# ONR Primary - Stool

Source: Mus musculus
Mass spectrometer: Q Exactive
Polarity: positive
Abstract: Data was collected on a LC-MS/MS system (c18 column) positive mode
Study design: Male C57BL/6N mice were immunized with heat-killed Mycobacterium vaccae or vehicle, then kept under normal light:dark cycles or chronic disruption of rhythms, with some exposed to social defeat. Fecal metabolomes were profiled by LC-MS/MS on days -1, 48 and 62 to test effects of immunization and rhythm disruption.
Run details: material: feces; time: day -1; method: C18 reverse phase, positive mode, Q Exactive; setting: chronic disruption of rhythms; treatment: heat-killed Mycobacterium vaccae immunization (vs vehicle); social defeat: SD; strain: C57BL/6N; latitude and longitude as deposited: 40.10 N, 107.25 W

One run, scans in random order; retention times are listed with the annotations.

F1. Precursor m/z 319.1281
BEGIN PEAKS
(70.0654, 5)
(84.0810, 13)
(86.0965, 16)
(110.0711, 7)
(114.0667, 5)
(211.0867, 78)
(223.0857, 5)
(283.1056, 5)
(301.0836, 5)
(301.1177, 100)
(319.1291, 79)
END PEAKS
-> Tentative composition C16H19N2O5+. Estimated probability 0.80. Elutes at 0.6 min.
Peaks:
  m/z 70.0654 C4H8N+
  m/z 84.0810 C5H10N+
  m/z 86.0965 C5H12N+
  m/z 211.0867 C13H11N2O+
  m/z 223.0857 C14H11N2O+ (C2H8O4 lost)
  m/z 301.1177 C16H17N2O4+ (H2O lost)
  m/z 319.1291 precursor

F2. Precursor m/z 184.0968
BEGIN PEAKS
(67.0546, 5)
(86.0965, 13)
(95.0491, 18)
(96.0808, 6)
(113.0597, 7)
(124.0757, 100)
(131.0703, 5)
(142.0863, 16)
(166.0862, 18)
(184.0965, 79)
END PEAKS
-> Composition C9H14NO3+; not identified further. Estimated probability 1.00. Elutes at 0.5 min.
Peaks:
  m/z 67.0546 C5H7+
  m/z 86.0965 C5H12N+ (C4H2O3 lost)
  m/z 95.0491 C6H7O+ (C3H7NO2 lost)
  m/z 96.0808 C6H10N+ (C3H4O3 lost)
  m/z 113.0597 C6H9O2+ (C3H5NO lost)
  m/z 124.0757 C7H10NO+ (C2H4O2 lost)
  m/z 131.0703 C6H11O3+ (C3H3N lost)
  m/z 142.0863 C7H12NO2+ (C2H2O lost)
  m/z 166.0862 C9H12NO2+ (H2O lost)
  m/z 184.0965 precursor

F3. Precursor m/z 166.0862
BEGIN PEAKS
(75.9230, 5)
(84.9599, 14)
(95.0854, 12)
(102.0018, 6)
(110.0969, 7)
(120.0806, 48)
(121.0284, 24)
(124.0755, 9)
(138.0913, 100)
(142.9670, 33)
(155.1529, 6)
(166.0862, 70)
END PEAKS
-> Composition C9H12NO2+; not identified further. Estimated probability 0.99. Elutes at 1.8 min.
Peaks:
  m/z 95.0854 C7H11+ (C2HNO2 lost)
  m/z 110.0969 C7H12N+ (C2O2 lost)
  m/z 120.0806 C8H10N+ (CH2O2 lost)
  m/z 121.0284 C7H5O2+ (C2H7N lost)
  m/z 124.0755 C7H10NO+ (C2H2O lost)
  m/z 138.0913 C8H12NO+ (CO lost)
  m/z 166.0862 precursor

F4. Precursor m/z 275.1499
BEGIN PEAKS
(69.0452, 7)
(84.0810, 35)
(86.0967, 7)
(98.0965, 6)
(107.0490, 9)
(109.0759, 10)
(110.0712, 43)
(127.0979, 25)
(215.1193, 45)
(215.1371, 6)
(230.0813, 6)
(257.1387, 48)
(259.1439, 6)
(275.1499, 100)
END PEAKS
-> Composition C14H19N4O2+; not identified further. Estimated probability 0.97. Elutes at 0.7 min.
Peaks:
  m/z 69.0452 C3H5N2+
  m/z 84.0810 C5H10N+
  m/z 86.0967 C5H12N+
  m/z 98.0965 C6H12N+
  m/z 107.0490 C7H7O+
  m/z 109.0759 C6H9N2+
  m/z 110.0712 C5H8N3+
  m/z 127.0979 C5H11N4+
  m/z 257.1387 C14H17N4O+ (H2O lost)
  m/z 275.1499 precursor

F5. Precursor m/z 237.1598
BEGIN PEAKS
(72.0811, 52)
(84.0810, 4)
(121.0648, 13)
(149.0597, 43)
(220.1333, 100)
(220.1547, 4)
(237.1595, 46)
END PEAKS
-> Likely formula C13H20N2O2 ([M+H]+, ion C13H21N2O2+). Estimated probability 0.98. Elutes at 0.8 min.
Peaks:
  m/z 72.0811 C4H10N+
  m/z 84.0810 C5H10N+
  m/z 121.0648 C8H9O+
  m/z 149.0597 C9H9O2+ (C4H12N2 lost)
  m/z 220.1333 C13H18NO2+ (NH3 lost)
  m/z 237.1595 precursor
Structure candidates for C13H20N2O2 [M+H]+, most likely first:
  N-(4-aminobutyl)-3-(2-hydroxyphenyl)propanamide, NCCCCNC(=O)CCc1ccccc1O: 10%
  N-(4-aminobutyl)-3-(4-hydroxyphenyl)propanimidic acid, NCCCCNC(=O)CCc1ccc(O)cc1: 8%
  NCCCCNC(=O)CCc1cccc(O)c1 (in silico): 3%
  something else: 79%

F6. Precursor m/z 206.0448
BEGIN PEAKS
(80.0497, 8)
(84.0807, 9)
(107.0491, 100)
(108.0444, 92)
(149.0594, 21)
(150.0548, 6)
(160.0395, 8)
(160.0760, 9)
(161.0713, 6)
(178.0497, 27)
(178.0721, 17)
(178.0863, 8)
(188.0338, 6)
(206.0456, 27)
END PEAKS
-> Tentative composition C10H8NO4+. Estimated probability 0.88. Elutes at 0.6 min.
Peaks:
  m/z 107.0491 C7H7O+ (C3HNO3 lost)
  m/z 108.0444 C6H6NO+ (C4H2O3 lost)
  m/z 150.0548 C8H8NO2+ (C2O2 lost)
  m/z 160.0395 C9H6NO2+ (CH2O2 lost)
  m/z 178.0497 C9H8NO3+ (CO lost)
  m/z 188.0338 C10H6NO3+ (H2O lost)
  m/z 206.0456 precursor
Structure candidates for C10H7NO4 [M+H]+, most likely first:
  xanthurenic acid, O=C(O)c1cc(O)c2cccc(O)c2n1: 42%
  something else: 58%

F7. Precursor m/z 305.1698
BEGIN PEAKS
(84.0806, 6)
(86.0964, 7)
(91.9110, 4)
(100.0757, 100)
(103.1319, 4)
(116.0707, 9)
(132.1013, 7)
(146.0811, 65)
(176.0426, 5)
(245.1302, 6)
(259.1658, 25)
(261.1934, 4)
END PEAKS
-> Likely formula C13H24N2O6 ([M+H]+, ion C13H25N2O6+). Class: Carboxylic acids and derivatives. Estimated probability 0.98. Elutes at 1.0 min.
Peaks:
  m/z 84.0806 C5H10N+
  m/z 86.0964 C5H12N+
  m/z 100.0757 C5H10NO+
  m/z 116.0707 C5H10NO2+
  m/z 132.1013 C6H14NO2+
  m/z 146.0811 C6H12NO3+
  m/z 259.1658 C12H23N2O4+ (CH2O2 lost)
Structure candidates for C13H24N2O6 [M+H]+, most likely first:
  CCC(C)C(NC(=O)C(NC(C)C(=O)O)C(C)O)C(=O)O (in silico): 5%
  CCC(C)C(NC(=O)C(C)NC(C(=O)O)C(C)O)C(=O)O (in silico): 5%
  something else: 90%

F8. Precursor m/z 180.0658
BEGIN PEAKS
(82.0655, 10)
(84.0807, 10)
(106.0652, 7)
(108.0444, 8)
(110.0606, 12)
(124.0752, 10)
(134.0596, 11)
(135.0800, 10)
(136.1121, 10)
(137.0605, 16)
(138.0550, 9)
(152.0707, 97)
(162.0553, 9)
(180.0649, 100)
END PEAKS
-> Composition C9H10NO3+; not identified further. Estimated probability 0.99. Elutes at 0.7 min.
Peaks:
  m/z 82.0655 C5H8N+ (C4H2O3 lost)
  m/z 106.0652 C7H8N+ (C2H2O3 lost)
  m/z 108.0444 C6H6NO+ (C3H4O2 lost)
  m/z 110.0606 C6H8NO+ (C3H2O2 lost)
  m/z 124.0752 C7H10NO+ (C2O2 lost)
  m/z 134.0596 C8H8NO+ (CH2O2 lost)
  m/z 137.0605 C8H9O2+ (HNCO lost)
  m/z 138.0550 C7H8NO2+ (C2H2O lost)
  m/z 152.0707 C8H10NO2+ (CO lost)
  m/z 162.0553 C9H8NO2+ (H2O lost)
  m/z 180.0649 precursor

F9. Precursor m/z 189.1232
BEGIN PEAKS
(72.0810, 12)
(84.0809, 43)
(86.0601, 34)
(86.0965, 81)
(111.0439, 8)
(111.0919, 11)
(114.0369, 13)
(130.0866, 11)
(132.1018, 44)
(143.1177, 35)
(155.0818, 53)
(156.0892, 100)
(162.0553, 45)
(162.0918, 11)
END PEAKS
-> Likely formula C8H16N2O3 ([M+H]+, ion C8H17N2O3+). Class: Carboxylic acids and derivatives. Estimated probability 0.97. Elutes at 0.6 min.
Peaks:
  m/z 72.0810 C4H10N+
  m/z 84.0809 C5H10N+
  m/z 86.0601 C4H8NO+
  m/z 86.0965 C5H12N+
  m/z 111.0439 C6H7O2+ (C2H10N2O lost)
  m/z 111.0919 C6H11N2+ (C2H6O3 lost)
  m/z 130.0866 C6H12NO2+ (C2H5NO lost)
  m/z 132.1018 C6H14NO2+ (C2H3NO lost)
  m/z 143.1177 C7H15N2O+ (CH2O2 lost)
  m/z 155.0818 C7H11N2O2+ (CH6O lost)
Structure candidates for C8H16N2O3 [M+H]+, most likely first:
  Gly-Leu, CC(C)CC(NC(=O)CN)C(=O)O: 30%
  Gly-Ile, CCC(C)C(NC(=O)CN)C(=O)O: 5%
  something else: 65%

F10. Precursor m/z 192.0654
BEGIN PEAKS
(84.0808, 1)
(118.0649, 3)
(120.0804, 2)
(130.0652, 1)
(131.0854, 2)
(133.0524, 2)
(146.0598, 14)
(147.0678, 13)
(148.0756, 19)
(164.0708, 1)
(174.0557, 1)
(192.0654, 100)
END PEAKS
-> Likely formula C10H9NO3 ([M+H]+, ion C10H10NO3+). Estimated probability 0.96. Elutes at 0.8 min.
Peaks:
  m/z 118.0649 C8H8N+ (C2H2O3 lost)
  m/z 120.0804 C8H10N+ (C2O3 lost)
  m/z 130.0652 C9H8N+ (CH2O3 lost)
  m/z 146.0598 C9H8NO+ (CH2O2 lost)
  m/z 147.0678 C9H9NO+•
  m/z 148.0756 C9H10NO+ (CO2 lost)
  m/z 164.0708 C9H10NO2+ (CO lost)
  m/z 174.0557 C10H8NO2+ (H2O lost)
  m/z 192.0654 precursor

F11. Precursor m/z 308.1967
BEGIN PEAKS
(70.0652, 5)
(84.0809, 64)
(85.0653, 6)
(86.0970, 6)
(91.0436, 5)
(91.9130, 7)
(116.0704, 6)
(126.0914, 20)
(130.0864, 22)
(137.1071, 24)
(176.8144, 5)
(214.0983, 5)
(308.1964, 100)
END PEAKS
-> Composition C16H26N3O3+; not identified further. Class: Carboxylic acids and derivatives. Estimated probability 1.00. Elutes at 0.7 min.
Peaks:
  m/z 70.0652 C4H8N+
  m/z 84.0809 C5H10N+
  m/z 85.0653 C5H9O+
  m/z 86.0970 C5H12N+
  m/z 116.0704 C5H10NO2+
  m/z 126.0914 C7H12NO+
  m/z 130.0864 C6H12NO2+
  m/z 137.1071 C8H13N2+
  m/z 308.1964 precursor
Structure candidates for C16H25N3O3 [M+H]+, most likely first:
  CC(=O)NC(CCCCn1c(C)nc2c1CCCC2)C(=O)O (in silico): 9%
  CC(=O)NC(CCCCn1ccnc1C1CCCC1)C(=O)O (in silico): 4%
  something else: 87%

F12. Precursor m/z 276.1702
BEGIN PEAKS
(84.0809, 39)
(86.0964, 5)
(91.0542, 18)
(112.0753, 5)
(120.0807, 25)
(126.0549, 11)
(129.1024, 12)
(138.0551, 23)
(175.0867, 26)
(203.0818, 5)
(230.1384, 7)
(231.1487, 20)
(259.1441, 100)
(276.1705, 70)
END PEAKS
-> Composition C15H22N3O2+; not identified further. Class: Carboxylic acids and derivatives. Estimated probability 1.00. Elutes at 0.6 min.
Peaks:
  m/z 84.0809 C5H10N+
  m/z 86.0964 C5H12N+
  m/z 91.0542 C7H7+
  m/z 112.0753 C6H10NO+
  m/z 120.0807 C8H10N+
  m/z 126.0549 C6H8NO2+
  m/z 129.1024 C6H13N2O+
  m/z 138.0551 C7H8NO2+
  m/z 175.0867 C10H11N2O+
  m/z 203.0818 C11H11N2O2+ (C4H11N lost)
  m/z 231.1487 C14H19N2O+ (CH3NO lost)
  m/z 259.1441 C15H19N2O2+ (NH3 lost)
  m/z 276.1705 precursor
Structure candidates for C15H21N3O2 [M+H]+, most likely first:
  3-(4-aminobutyl)-6-benzylpiperazine-2,5-dione, NCCCCC1NC(=O)C(Cc2ccccc2)NC1=O: 41%
  something else: 59%

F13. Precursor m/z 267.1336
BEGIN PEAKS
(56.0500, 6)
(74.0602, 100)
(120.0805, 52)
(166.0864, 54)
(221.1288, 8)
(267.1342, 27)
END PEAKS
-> [M+H]+, C13H18N2O4, CC(O)C(N)C(=O)NC(Cc1ccccc1)C(=O)O, H-Thr-Phe-OH [level 2]. Elutes at 1.0 min.
Peaks:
  m/z 56.0500 C3H6N+
  m/z 74.0602 C3H8NO+
  m/z 120.0805 C8H10N+ phenylalanine immonium
  m/z 166.0864 C9H12NO2+ from *NC(Cc1ccccc1)C(=O)O
  m/z 221.1288 C12H17N2O2+ (CH2O2 lost)
  m/z 267.1342 precursor

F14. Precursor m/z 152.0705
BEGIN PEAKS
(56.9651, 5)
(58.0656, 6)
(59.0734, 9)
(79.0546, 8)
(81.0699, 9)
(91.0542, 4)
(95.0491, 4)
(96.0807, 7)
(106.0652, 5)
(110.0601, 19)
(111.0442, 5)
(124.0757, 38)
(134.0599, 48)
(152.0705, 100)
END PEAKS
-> Composition C8H10NO2+; not identified further. Estimated probability 1.00. Elutes at 0.7 min.
Peaks:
  m/z 79.0546 C6H7+ (C2H3NO2 lost)
  m/z 81.0699 C6H9+ (C2HNO2 lost)
  m/z 91.0542 C7H7+ (CH3NO2 lost)
  m/z 95.0491 C6H7O+ (C2H3NO lost)
  m/z 96.0807 C6H10N+ (C2O2 lost)
  m/z 106.0652 C7H8N+ (CH2O2 lost)
  m/z 110.0601 C6H8NO+ (C2H2O lost)
  m/z 111.0442 C6H7O2+ (C2H3N lost)
  m/z 124.0757 C7H10NO+ (CO lost)
  m/z 134.0599 C8H8NO+ (H2O lost)
  m/z 152.0705 precursor

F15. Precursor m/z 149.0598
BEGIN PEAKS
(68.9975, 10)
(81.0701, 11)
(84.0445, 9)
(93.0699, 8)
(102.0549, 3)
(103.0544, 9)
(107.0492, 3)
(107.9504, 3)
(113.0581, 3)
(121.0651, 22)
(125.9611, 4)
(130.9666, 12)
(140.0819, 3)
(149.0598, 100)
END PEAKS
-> Composition C9H9O2+; not identified further. Estimated probability 1.00. Elutes at 1.1 min.
Peaks:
  m/z 68.9975 C3HO2+ (C6H8 lost)
  m/z 93.0699 C7H9+ (C2O2 lost)
  m/z 103.0544 C8H7+ (CH2O2 lost)
  m/z 107.0492 C7H7O+ (C2H2O lost)
  m/z 121.0651 C8H9O+ (CO lost)
  m/z 149.0598 precursor

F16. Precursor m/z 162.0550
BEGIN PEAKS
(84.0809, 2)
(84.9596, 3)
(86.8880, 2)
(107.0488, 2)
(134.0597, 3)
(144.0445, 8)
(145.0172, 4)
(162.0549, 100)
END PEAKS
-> Likely formula C9H7NO2 ([M+H]+, ion C9H8NO2+). Estimated probability 0.99. Elutes at 1.1 min.
Peaks:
  m/z 107.0488 C7H7O+ (C2HNO lost)
  m/z 134.0597 C8H8NO+ (CO lost)
  m/z 144.0445 C9H6NO+ (H2O lost)
  m/z 162.0549 precursor
Structure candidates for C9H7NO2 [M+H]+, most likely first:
  Quinoline-4,8-diol, Oc1ccnc2c(O)cccc12: 29%
  Jineol, Oc1cnc2c(O)cccc2c1: 5%
  something else: 66%

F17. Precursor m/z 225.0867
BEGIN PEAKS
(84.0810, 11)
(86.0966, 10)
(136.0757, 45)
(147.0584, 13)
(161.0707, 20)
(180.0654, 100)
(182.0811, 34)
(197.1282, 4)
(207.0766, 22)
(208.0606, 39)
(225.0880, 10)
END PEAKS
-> Likely formula C10H12N2O4 ([M+H]+, ion C10H13N2O4+). Estimated probability 0.82. Elutes at 0.6 min.
Peaks:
  m/z 84.0810 C5H10N+
  m/z 136.0757 C8H10NO+ (C2H3NO3 lost)
  m/z 161.0707 C9H9N2O+ (CH2O2 + H2O lost)
  m/z 180.0654 C9H10NO3+ (CH3NO lost)
  m/z 182.0811 C9H12NO3+ (HNCO lost)
  m/z 207.0766 C10H11N2O3+ (H2O lost)
  m/z 208.0606 C10H10NO4+ (NH3 lost)
  m/z 225.0880 precursor

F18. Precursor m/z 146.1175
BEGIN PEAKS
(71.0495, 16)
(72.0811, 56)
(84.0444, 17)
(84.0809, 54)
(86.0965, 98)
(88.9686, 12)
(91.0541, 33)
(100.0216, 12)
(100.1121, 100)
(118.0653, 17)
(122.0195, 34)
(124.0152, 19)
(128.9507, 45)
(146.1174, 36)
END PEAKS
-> Composition C7H16NO2+; not identified further. Class: Carboxylic acids and derivatives. Estimated probability 1.00. Elutes at 0.8 min.
Peaks:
  m/z 71.0495 C4H7O+ (C3H9NO lost)
  m/z 72.0811 C4H10N+ (C3H6O2 lost)
  m/z 84.0444 C4H6NO+ (C3H10O lost)
  m/z 84.0809 C5H10N+ (C2H6O2 lost)
  m/z 86.0965 C5H12N+ (C2H4O2 lost)
  m/z 100.1121 C6H14N+ (CH2O2 lost)
  m/z 146.1174 precursor

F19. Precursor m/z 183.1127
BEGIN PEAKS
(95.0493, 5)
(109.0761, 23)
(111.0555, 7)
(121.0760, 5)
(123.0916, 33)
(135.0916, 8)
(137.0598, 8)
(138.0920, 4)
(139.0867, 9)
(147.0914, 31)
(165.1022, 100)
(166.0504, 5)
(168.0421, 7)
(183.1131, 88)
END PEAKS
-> Composition C9H15N2O2+; not identified further. Estimated probability 0.99. Elutes at 0.8 min.
Peaks:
  m/z 95.0493 C6H7O+ (C3H8N2O lost)
  m/z 109.0761 C6H9N2+ (C3H6O2 lost)
  m/z 111.0555 C5H7N2O+ (C4H8O lost)
  m/z 121.0760 C7H9N2+ (C2H6O2 lost)
  m/z 123.0916 C7H11N2+ (C2H4O2 lost)
  m/z 135.0916 C8H11N2+ (CH4O2 lost)
  m/z 137.0598 C8H9O2+ (CH6N2 lost)
  m/z 138.0920 C8H12NO+ (CH3NO lost)
  m/z 139.0867 C7H11N2O+ (C2H4O lost)
  m/z 147.0914 C9H11N2+ (2 H2O lost)
  m/z 165.1022 C9H13N2O+ (H2O lost)
  m/z 183.1131 precursor

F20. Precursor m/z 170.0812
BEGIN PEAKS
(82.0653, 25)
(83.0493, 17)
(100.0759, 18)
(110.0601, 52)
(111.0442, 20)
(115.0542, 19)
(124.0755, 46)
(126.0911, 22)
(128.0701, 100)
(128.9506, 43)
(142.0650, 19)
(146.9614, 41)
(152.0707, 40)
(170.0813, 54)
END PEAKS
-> Composition C8H12NO3+; not identified further. Estimated probability 1.00. Elutes at 0.9 min.
Peaks:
  m/z 82.0653 C5H8N+ (C3H4O3 lost)
  m/z 83.0493 C5H7O+ (C3H5NO2 lost)
  m/z 100.0759 C5H10NO+ (C3H2O2 lost)
  m/z 110.0601 C6H8NO+ (C2H4O2 lost)
  m/z 111.0442 C6H7O2+ (C2H5NO lost)
  m/z 124.0755 C7H10NO+ (CH2O2 lost)
  m/z 126.0911 C7H12NO+ (CO2 lost)
  m/z 128.0701 C6H10NO2+ (C2H2O lost)
  m/z 152.0707 C8H10NO2+ (H2O lost)
  m/z 170.0813 precursor

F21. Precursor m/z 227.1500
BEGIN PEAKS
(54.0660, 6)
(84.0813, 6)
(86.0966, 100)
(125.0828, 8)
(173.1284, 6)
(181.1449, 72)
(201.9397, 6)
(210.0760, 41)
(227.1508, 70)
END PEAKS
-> Likely formula C10H18N4O2 ([M+H]+, ion C10H19N4O2+). Class: Carboxylic acids and derivatives. Estimated probability 0.98. Elutes at 1.4 min.
Peaks:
  m/z 84.0813 C5H10N+
  m/z 86.0966 C5H12N+
  m/z 125.0828 C5H9N4+
  m/z 173.1284 C8H17N2O2+ (C2H2N2 lost)
  m/z 181.1449 C9H17N4+ (CH2O2 lost)
  m/z 227.1508 precursor
Structure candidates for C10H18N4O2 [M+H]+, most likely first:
  CC(C)CC(NCc1cn(C)nn1)C(=O)O: 32%
  CC(C)CC(NCc1ncnn1C)C(=O)O: 3%
  something else: 65%

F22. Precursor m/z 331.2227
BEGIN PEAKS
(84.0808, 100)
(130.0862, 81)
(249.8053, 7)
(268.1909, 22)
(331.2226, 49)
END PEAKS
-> Likely formula C16H30N2O5 ([M+H]+, ion C16H31N2O5+). Class: Carboxylic acids and derivatives. Estimated probability 0.97. Elutes at 1.3 min.
Peaks:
  m/z 84.0808 C5H10N+
  m/z 130.0862 C6H12NO2+
  m/z 268.1909 C15H26NO3+ (CH5NO2 lost)
  m/z 331.2226 precursor
Structure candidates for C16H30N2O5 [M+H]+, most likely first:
  NC(CCCCNC(=O)CCCCCCCCC(=O)O)C(=O)O (in silico): 12%
  NCCCCC(NC(=O)CCCCCCCCC(=O)O)C(=O)O (in silico): 7%
  something else: 81%

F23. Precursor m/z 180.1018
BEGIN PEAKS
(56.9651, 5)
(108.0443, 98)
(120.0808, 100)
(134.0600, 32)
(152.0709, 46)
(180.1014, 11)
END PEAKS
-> Likely formula C10H13NO2 ([M+H]+, ion C10H14NO2+). Estimated probability 0.97. Elutes at 1.4 min.
Peaks:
  m/z 108.0443 C6H6NO+ (C4H8O lost)
  m/z 120.0808 C8H10N+ (C2H4O2 lost)
  m/z 134.0600 C8H8NO+ (C2H6O lost)
  m/z 152.0709 C8H10NO2+ (C2H4 lost)
  m/z 180.1014 precursor
Structure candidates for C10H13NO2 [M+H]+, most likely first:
  N-[4-(2-hydroxyethyl)phenyl]acetamide, CC(=O)Nc1ccc(CCO)cc1: 6%
  Methyl l-phenylalaninate, COC(=O)C(N)Cc1ccccc1: 4%
  something else: 90%

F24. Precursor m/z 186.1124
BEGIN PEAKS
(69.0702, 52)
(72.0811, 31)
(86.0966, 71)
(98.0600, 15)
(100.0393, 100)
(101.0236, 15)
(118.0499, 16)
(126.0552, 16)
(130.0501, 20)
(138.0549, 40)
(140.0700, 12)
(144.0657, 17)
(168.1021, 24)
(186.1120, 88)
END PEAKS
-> Composition C9H16NO3+; not identified further. Estimated probability 1.00. Elutes at 0.6 min.
Peaks:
  m/z 69.0702 C5H9+
  m/z 72.0811 C4H10N+
  m/z 86.0966 C5H12N+
  m/z 98.0600 C5H8NO+ (C4H8O2 lost)
  m/z 100.0393 C4H6NO2+ (C5H10O lost)
  m/z 101.0236 C4H5O3+ (C5H11N lost)
  m/z 118.0499 C4H8NO3+ (C5H8 lost)
  m/z 126.0552 C6H8NO2+ (C3H8O lost)
  m/z 130.0501 C5H8NO3+ (C4H8 lost)
  m/z 138.0549 C7H8NO2+ (C2H8O lost)
  m/z 140.0700 C7H10NO2+ (C2H6O lost)
  m/z 144.0657 C6H10NO3+ (C3H6 lost)
  m/z 168.1021 C9H14NO2+ (H2O lost)
  m/z 186.1120 precursor

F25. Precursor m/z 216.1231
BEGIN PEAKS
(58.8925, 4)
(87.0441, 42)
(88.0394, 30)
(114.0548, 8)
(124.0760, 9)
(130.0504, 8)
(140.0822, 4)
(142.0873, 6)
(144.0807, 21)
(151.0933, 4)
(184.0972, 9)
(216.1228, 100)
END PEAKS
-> Composition C10H18NO4+; not identified further. Estimated probability 0.97. Elutes at 1.6 min.
Peaks:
  m/z 87.0441 C4H7O2+
  m/z 88.0394 C3H6NO2+
  m/z 114.0548 C5H8NO2+
  m/z 124.0760 C7H10NO+ (C3H8O3 lost)
  m/z 130.0504 C5H8NO3+ (C5H10O lost)
  m/z 142.0873 C7H12NO2+ (C3H6O2 lost)
  m/z 144.0807 C10H10N+ (H8O4 lost)
  m/z 184.0972 C9H14NO3+ (CH4O lost)
  m/z 216.1228 precursor

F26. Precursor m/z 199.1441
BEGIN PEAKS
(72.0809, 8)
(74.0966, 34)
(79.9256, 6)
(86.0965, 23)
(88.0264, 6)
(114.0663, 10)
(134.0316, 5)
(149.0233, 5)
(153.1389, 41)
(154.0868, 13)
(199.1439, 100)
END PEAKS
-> Composition C10H19N2O2+; not identified further. Estimated probability 0.99. Elutes at 1.0 min.
Peaks:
  m/z 72.0809 C4H10N+
  m/z 74.0966 C4H12N+
  m/z 86.0965 C5H12N+
  m/z 153.1389 C9H17N2+ (CH2O2 lost)
  m/z 154.0868 C8H12NO2+ (C2H7N lost)
  m/z 199.1439 precursor

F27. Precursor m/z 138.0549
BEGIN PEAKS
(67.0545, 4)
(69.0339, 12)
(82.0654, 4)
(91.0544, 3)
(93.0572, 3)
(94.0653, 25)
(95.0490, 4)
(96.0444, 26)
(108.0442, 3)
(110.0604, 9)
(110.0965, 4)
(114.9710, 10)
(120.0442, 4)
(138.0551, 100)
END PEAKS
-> Composition C7H8NO2+; not identified further. Estimated probability 1.00. Elutes at 0.8 min.
Peaks:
  m/z 67.0545 C5H7+ (C2HNO2 lost)
  m/z 69.0339 C4H5O+ (C3H3NO lost)
  m/z 82.0654 C5H8N+ (C2O2 lost)
  m/z 93.0572 C6H7N+•
  m/z 94.0653 C6H8N+ (CO2 lost)
  m/z 95.0490 C6H7O+ (HNCO lost)
  m/z 96.0444 C5H6NO+ (C2H2O lost)
  m/z 108.0442 C6H6NO+ (CH2O lost)
  m/z 110.0604 C6H8NO+ (CO lost)
  m/z 120.0442 C7H6NO+ (H2O lost)
  m/z 138.0551 precursor

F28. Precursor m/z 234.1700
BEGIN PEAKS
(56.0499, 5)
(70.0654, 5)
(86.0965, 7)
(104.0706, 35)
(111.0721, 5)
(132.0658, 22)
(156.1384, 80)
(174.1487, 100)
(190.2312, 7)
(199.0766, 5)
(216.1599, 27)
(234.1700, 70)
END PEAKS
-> Likely formula C11H23NO4 ([M+H]+, ion C11H24NO4+). Estimated probability 0.95. Elutes at 1.9 min.
Peaks:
  m/z 56.0499 C3H6N+
  m/z 70.0654 C4H8N+
  m/z 86.0965 C5H12N+
  m/z 104.0706 C4H10NO2+
  m/z 132.0658 C5H10NO3+
  m/z 156.1384 C9H18NO+ (C2H6O3 lost)
  m/z 174.1487 C9H20NO2+ (C2H4O2 lost)
  m/z 216.1599 C11H22NO3+ (H2O lost)
  m/z 234.1700 precursor
Structure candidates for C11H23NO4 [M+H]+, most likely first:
  CCCCCC(O)C(CC(=O)O)NCCO (in silico): 10%
  something else: 90%

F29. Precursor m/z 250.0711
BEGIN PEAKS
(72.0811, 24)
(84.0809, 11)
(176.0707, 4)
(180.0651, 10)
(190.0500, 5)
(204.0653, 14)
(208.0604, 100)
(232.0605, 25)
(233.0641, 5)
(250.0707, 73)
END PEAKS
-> Likely formula C12H11NO5 ([M+H]+, ion C12H12NO5+). Estimated probability 0.82. Elutes at 0.6 min.
Peaks:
  m/z 176.0707 C10H10NO2+ (C2H2O3 lost)
  m/z 180.0651 C9H10NO3+ (C3H2O2 lost)
  m/z 190.0500 C10H8NO3+ (C2H4O2 lost)
  m/z 204.0653 C11H10NO3+ (CH2O2 lost)
  m/z 208.0604 C10H10NO4+ (C2H2O lost)
  m/z 232.0605 C12H10NO4+ (H2O lost)
  m/z 250.0707 precursor
